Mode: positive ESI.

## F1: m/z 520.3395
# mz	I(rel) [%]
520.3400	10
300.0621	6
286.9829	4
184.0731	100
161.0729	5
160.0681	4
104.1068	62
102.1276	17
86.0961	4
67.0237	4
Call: Lipid: LPC 18:2 (C26H50NO7P, [M+H]+). It comes off at 2172 s.
Assigned peaks: m/z 102.1276 C6H16N+ | m/z 104.1068 C5H14NO+ | m/z 184.0731 C5H15NO4P+ | m/z 520.3400 C26H51NO7P+ (precursor)

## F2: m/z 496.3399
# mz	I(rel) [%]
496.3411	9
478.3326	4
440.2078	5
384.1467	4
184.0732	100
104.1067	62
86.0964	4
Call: Lipid: LPC 16:0 (C24H50NO7P, [M+H]+). It comes off at 2173 s.
Assigned peaks: m/z 86.0964 C5H12N+ | m/z 104.1067 C5H14NO+ | m/z 184.0732 C5H15NO4P+ | m/z 496.3411 C24H51NO7P+ (precursor)

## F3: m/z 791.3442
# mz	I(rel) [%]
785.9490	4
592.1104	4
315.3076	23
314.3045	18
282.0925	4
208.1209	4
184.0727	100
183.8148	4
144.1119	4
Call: No annotation. It comes off at 2174 s.

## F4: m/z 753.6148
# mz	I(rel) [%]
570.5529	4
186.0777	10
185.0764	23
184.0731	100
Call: No annotation. It comes off at 2175 s.

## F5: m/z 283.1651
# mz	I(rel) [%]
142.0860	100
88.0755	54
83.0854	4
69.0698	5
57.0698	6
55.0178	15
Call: Ion formula probably C14H23N2O4+. Confidence 0.74. It comes off at 2176 s.
Assigned peaks: m/z 55.0178 C3H3O+ | m/z 57.0698 C4H9+ | m/z 69.0698 C5H9+ | m/z 88.0755 C4H10NO+ | m/z 142.0860 C7H12NO2+

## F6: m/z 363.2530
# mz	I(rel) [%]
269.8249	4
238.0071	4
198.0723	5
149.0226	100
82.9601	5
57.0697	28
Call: Ion C22H35O4+, likely [M+H]+ of C22H34O4; structure open. Confidence 0.95. It comes off at 2176 s.
Structure candidates for C22H34O4 [M+H]+, most likely first: 0.30 Diheptyl phthalate, CCCCCCCOC(=O)c1ccccc1C(=O)OCCCCCCC | 0.13 Diisoheptyl phthalate, CC(C)CCCCOC(=O)c1ccccc1C(=O)OCCCCC(C)C | 0.03 2-tetradecoxycarbonylbenzoic acid, CCCCCCCCCCCCCCOC(=O)c1ccccc1C(=O)O | 0.03 2-(12-methyltridecoxycarbonyl)benzoic acid, CC(C)CCCCCCCCCCCOC(=O)c1ccccc1C(=O)O | 0.03 Hexyl octyl phthalate, CCCCCCCCOC(=O)c1ccccc1C(=O)OCCCCCC | 0.48 something else
Assigned peaks: m/z 57.0697 C4H9+ | m/z 149.0226 C8H5O3+

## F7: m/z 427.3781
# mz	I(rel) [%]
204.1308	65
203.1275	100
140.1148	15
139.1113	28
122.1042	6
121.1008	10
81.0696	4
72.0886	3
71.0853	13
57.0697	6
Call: Ion C26H51O4+, likely [M+H]+ of C26H50O4; structure open. Likely class: Fatty Acyls. Confidence 0.99. It comes off at 2176 s.
Structure candidates for C26H50O4 [M+H]+, most likely first: 0.30 bis (2ethylhexyl) sebacate, CCCCC(CC)COC(=O)CCCCCCCCC(=O)OCC(CC)CCCC | 0.18 Dioctyl sebacate, CCCCCCCCOC(=O)CCCCCCCCC(=O)OCCCCCCCC | 0.05 bis(6-methylheptyl) decanedioate, CC(C)CCCCCOC(=O)CCCCCCCCC(=O)OCCCCCC(C)C | 0.04 bis(2-ethylhexyl) 2-ethyloctanedioate, CCCCC(CC)COC(=O)CCCCCC(CC)C(=O)OCC(CC)CCCC | 0.43 something else
Assigned peaks: m/z 57.0697 C4H9+ | m/z 71.0853 C5H11+ | m/z 121.1008 C9H13+ | m/z 139.1113 C9H15O+ | m/z 203.1275 C10H19O4+

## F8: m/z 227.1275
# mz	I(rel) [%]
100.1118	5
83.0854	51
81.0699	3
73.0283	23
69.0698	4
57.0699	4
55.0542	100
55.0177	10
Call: Ion formula C12H19O4+; adduct and structure open. Confidence 1.00. It comes off at 2176 s.
Assigned peaks: m/z 55.0177 C3H3O+ | m/z 55.0542 C4H7+ | m/z 57.0699 C4H9+ | m/z 69.0698 C5H9+ | m/z 73.0283 C3H5O2+ | m/z 83.0854 C6H11+

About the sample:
Organism or sample type: Homo sapiens
Acquired on: Orbitrap Eclipse
Sample: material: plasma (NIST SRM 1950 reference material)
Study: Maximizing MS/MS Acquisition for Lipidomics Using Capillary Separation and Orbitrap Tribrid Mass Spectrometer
Keywords: lipidomics, nanoLC, tribrid instrument
MassIVE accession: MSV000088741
